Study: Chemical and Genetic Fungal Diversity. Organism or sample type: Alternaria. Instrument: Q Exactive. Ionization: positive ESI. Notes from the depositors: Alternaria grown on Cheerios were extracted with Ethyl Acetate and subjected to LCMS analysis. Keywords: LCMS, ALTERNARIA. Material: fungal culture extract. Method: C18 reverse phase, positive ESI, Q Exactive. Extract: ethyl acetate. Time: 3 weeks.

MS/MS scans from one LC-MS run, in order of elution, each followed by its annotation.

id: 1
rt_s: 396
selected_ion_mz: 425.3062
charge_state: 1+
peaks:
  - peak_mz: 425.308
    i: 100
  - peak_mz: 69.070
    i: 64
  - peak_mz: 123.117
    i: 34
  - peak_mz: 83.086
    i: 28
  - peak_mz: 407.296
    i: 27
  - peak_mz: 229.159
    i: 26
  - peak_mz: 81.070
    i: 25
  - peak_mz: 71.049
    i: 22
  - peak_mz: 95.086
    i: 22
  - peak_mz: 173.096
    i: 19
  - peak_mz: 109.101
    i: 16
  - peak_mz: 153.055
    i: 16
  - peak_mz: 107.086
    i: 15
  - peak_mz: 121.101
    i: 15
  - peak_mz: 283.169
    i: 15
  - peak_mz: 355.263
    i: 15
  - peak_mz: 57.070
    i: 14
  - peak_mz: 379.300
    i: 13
Not annotated.

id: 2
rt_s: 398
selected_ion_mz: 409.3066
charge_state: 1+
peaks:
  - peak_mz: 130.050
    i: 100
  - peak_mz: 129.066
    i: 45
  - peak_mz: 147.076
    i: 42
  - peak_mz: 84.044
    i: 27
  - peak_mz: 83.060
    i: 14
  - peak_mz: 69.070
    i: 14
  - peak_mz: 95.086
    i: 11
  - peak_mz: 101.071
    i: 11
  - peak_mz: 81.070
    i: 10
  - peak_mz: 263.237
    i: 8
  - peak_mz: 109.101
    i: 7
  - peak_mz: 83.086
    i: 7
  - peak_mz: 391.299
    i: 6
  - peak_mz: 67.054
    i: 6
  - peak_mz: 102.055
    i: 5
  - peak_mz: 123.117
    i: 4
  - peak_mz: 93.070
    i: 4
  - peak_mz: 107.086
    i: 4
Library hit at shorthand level: FA 18:2 amide of glutamine | C23H40N2O4 | [M+H]+. Class: N-acyl amide.
Peak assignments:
  67.054 C5H7+
  69.070 C5H9+
  81.070 C6H9+
  83.060 C4H7N2+
  83.086 C6H11+
  84.044 C4H6NO+
  93.070 C7H9+
  95.086 C7H11+
  101.071 C4H9N2O+
  102.055 C4H8NO2+
  107.086 C8H11+
  109.101 C8H13+
  123.117 C9H15+
  129.066 C5H9N2O2+
  130.050 C5H8NO3+
  147.076 C5H11N2O3+
  263.237 C18H31O+

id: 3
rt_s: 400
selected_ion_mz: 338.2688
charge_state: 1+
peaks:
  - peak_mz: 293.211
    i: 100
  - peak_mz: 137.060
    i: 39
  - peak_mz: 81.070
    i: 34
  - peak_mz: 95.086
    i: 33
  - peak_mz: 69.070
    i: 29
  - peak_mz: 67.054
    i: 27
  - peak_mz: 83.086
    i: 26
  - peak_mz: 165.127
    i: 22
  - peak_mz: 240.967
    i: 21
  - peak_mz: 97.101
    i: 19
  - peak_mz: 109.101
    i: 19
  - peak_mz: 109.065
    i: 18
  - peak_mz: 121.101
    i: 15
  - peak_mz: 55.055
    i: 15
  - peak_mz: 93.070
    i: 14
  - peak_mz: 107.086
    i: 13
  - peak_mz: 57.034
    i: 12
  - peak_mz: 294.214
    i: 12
Ion formula C20H36NO3+; adduct and structure open.
Peak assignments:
  55.055 C4H7+
  57.034 C3H5O+
  67.054 C5H7+
  69.070 C5H9+
  81.070 C6H9+
  83.086 C6H11+
  93.070 C7H9+
  95.086 C7H11+
  97.101 C7H13+
  107.086 C8H11+
  109.065 C7H9O+
  109.101 C8H13+
  121.101 C9H13+
  137.060 C8H9O2+
  165.127 C11H17O+
  293.211 C18H29O3+ (C2H7N lost)

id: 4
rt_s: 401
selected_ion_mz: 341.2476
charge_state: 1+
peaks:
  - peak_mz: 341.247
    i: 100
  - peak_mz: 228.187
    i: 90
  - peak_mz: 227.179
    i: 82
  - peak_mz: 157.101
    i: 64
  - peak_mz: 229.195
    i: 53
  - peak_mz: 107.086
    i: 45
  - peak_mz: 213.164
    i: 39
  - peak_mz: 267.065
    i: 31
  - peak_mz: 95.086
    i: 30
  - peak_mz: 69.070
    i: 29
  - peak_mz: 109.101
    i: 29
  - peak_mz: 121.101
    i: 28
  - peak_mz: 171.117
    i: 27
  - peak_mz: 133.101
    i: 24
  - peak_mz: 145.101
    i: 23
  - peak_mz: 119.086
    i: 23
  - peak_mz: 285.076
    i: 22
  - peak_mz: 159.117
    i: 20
Ion formula C23H33O2+; adduct and structure open.
Peak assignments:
  69.070 C5H9+
  95.086 C7H11+
  107.086 C8H11+
  109.101 C8H13+
  119.086 C9H11+
  121.101 C9H13+
  133.101 C10H13+
  145.101 C11H13+
  157.101 C12H13+
  159.117 C12H15+
  171.117 C13H15+
  213.164 C16H21+
  227.179 C17H23+
  228.187 C17H24+•
  229.195 C17H25+
  341.247 C23H33O2+ precursor

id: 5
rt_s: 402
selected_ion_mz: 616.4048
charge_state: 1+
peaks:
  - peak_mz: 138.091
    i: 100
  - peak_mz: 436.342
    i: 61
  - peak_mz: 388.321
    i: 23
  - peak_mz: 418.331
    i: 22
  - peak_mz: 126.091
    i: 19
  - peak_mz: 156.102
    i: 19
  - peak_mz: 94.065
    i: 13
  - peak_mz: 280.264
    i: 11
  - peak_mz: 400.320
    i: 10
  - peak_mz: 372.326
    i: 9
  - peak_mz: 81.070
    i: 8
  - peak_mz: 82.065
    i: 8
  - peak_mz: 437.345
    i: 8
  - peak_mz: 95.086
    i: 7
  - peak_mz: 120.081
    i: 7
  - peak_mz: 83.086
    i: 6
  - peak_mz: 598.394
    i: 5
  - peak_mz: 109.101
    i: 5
Ion formula C32H58NO10+; adduct and structure open.
Peak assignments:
  81.070 C6H9+
  82.065 C5H8N+
  83.086 C6H11+
  94.065 C6H8N+
  95.086 C7H11+
  109.101 C8H13+
  120.081 C8H10N+
  126.091 C7H12NO+
  138.091 C8H12NO+
  156.102 C8H14NO2+
  280.264 C18H34NO+
  372.326 C25H42NO+
  388.321 C25H42NO2+
  418.331 C26H44NO3+
  436.342 C26H46NO4+
  598.394 C32H56NO9+ (H2O lost)

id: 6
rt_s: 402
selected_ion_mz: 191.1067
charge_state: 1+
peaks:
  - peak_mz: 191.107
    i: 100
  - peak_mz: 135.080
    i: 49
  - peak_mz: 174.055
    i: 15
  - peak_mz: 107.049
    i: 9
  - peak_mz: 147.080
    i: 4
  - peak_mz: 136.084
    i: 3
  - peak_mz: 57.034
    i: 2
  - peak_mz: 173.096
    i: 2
Ion formula C12H15O2+; adduct and structure open.
Peak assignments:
  57.034 C3H5O+
  107.049 C7H7O+ (C5H8O lost)
  135.080 C9H11O+ (C3H4O lost)
  147.080 C10H11O+ (C2H4O lost)
  191.107 C12H15O2+ precursor

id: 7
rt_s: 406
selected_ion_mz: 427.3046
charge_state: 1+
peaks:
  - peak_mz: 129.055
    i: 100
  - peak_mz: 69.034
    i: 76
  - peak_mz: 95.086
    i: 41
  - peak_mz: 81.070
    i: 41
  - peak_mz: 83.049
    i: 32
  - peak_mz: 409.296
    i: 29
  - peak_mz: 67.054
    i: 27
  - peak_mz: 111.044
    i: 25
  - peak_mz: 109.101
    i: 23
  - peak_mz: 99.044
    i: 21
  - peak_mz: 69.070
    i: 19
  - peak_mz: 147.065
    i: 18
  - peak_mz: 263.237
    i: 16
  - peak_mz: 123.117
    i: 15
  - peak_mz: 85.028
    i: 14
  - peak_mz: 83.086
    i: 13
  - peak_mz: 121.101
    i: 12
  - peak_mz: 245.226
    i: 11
Ion formula C24H43O6+; adduct and structure open. Class: Fatty Acyls.
Peak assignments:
  67.054 C5H7+
  69.034 C4H5O+
  69.070 C5H9+
  81.070 C6H9+
  83.049 C5H7O+
  83.086 C6H11+
  85.028 C4H5O2+
  95.086 C7H11+
  99.044 C5H7O2+
  109.101 C8H13+
  111.044 C6H7O2+
  121.101 C9H13+
  123.117 C9H15+
  129.055 C6H9O3+
  147.065 C6H11O4+
  245.226 C18H29+
  263.237 C18H31O+
  409.296 C24H41O5+ (H2O lost)
Chance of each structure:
  CCCCCC=CCC=CCCCCCCCC(=O)OC(CO)C1OCC(O)C1O as [M+H]+: 9%
  CCCCCCC(O)CC=CCCCCCCCC(=O)OC(CO)C1OCC(O)C1O as [M+H-H2O]+: 4%
  not listed: 87%

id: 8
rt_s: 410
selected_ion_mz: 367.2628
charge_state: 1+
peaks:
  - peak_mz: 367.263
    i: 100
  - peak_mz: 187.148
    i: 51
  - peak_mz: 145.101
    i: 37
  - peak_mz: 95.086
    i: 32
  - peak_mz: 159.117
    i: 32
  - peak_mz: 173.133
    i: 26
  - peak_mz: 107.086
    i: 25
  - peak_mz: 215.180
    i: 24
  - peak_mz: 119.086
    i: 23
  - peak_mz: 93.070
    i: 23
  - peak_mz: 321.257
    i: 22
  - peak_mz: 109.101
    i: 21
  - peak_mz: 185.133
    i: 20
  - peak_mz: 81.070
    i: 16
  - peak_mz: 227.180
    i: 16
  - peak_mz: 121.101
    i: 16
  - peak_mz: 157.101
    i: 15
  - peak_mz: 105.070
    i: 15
Ion formula C25H35O2+; adduct and structure open.
Peak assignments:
  81.070 C6H9+
  93.070 C7H9+
  95.086 C7H11+
  105.070 C8H9+
  107.086 C8H11+
  109.101 C8H13+
  119.086 C9H11+
  121.101 C9H13+
  145.101 C11H13+
  157.101 C12H13+
  159.117 C12H15+
  173.133 C13H17+
  185.133 C14H17+
  187.148 C14H19+
  215.180 C16H23+
  227.180 C17H23+
  321.257 C24H33+ (CH2O2 lost)
  367.263 C25H35O2+ precursor

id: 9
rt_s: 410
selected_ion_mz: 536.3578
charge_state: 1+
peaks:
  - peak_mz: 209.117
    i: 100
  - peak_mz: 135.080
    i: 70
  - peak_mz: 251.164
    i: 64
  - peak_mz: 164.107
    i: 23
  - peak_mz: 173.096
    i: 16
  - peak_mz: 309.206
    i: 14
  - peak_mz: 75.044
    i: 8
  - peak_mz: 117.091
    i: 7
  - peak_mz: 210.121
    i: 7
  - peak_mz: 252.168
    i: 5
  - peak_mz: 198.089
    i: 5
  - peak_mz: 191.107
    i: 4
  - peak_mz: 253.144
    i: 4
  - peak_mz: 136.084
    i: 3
Ion formula C30H50NO7+; adduct and structure open. Class: Benzene and substituted derivatives.
Peak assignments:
  75.044 C3H7O2+
  117.091 C6H13O2+
  135.080 C9H11O+
  164.107 C10H14NO+
  173.096 C12H13O+
  209.117 C12H17O3+
  251.164 C15H23O3+
  309.206 C18H29O4+

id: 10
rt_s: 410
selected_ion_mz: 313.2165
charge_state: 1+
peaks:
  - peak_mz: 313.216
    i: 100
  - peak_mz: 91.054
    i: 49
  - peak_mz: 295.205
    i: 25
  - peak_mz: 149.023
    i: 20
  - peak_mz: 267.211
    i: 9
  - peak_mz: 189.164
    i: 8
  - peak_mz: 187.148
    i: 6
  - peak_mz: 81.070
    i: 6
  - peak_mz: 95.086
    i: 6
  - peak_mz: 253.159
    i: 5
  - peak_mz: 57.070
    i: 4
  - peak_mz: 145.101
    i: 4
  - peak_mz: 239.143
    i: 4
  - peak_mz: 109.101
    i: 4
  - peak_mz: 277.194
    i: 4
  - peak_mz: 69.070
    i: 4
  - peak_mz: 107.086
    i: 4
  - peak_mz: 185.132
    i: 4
Ion formula C21H29O2+; adduct and structure open. Possibly formed in the source.
Peak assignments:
  57.070 C4H9+
  69.070 C5H9+
  81.070 C6H9+
  91.054 C7H7+
  95.086 C7H11+
  107.086 C8H11+
  109.101 C8H13+
  145.101 C11H13+
  185.132 C14H17+
  187.148 C14H19+
  189.164 C14H21+
  239.143 C17H19O+ (C4H10O lost)
  253.159 C18H21O+ (C3H8O lost)
  267.211 C20H27+ (CH2O2 lost)
  295.205 C21H27O+ (H2O lost)
  313.216 C21H29O2+ precursor

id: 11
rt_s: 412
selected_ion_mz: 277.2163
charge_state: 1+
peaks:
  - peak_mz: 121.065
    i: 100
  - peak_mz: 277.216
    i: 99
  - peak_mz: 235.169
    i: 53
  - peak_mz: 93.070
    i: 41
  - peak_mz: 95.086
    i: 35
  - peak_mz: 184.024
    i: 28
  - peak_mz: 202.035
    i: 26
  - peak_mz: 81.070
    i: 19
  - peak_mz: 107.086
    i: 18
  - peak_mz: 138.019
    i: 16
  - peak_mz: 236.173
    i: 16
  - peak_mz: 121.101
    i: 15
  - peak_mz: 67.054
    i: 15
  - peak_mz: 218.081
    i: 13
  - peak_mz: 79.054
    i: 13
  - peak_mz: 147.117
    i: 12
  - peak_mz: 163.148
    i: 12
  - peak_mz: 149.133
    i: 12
Ion formula C18H29O2+; adduct and structure open.
Peak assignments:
  67.054 C5H7+
  79.054 C6H7+
  81.070 C6H9+
  93.070 C7H9+
  95.086 C7H11+
  107.086 C8H11+
  121.065 C8H9O+
  121.101 C9H13+
  147.117 C11H15+
  149.133 C11H17+
  163.148 C12H19+
  235.169 C15H23O2+ (C3H6 lost)
  277.216 C18H29O2+ precursor

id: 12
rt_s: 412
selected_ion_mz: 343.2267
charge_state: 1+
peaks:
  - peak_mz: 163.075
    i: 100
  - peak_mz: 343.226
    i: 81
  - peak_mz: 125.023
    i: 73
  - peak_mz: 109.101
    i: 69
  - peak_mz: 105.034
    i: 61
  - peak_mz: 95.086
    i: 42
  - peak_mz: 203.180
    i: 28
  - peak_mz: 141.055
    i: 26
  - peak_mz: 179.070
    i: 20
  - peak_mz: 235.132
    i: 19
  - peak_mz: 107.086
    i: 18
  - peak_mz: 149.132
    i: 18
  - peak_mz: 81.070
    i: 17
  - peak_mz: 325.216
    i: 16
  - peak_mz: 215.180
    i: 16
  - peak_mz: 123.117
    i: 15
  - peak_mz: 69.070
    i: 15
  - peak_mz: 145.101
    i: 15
Ion formula C22H31O3+; adduct and structure open.
Peak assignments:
  69.070 C5H9+
  81.070 C6H9+
  95.086 C7H11+
  105.034 C7H5O+
  107.086 C8H11+
  109.101 C8H13+
  123.117 C9H15+
  125.023 C6H5O3+
  141.055 C7H9O3+
  145.101 C11H13+
  149.132 C11H17+
  163.075 C10H11O2+
  179.070 C10H11O3+
  203.180 C15H23+
  215.180 C16H23+
  235.132 C14H19O3+
  325.216 C22H29O2+ (H2O lost)
  343.226 C22H31O3+ precursor
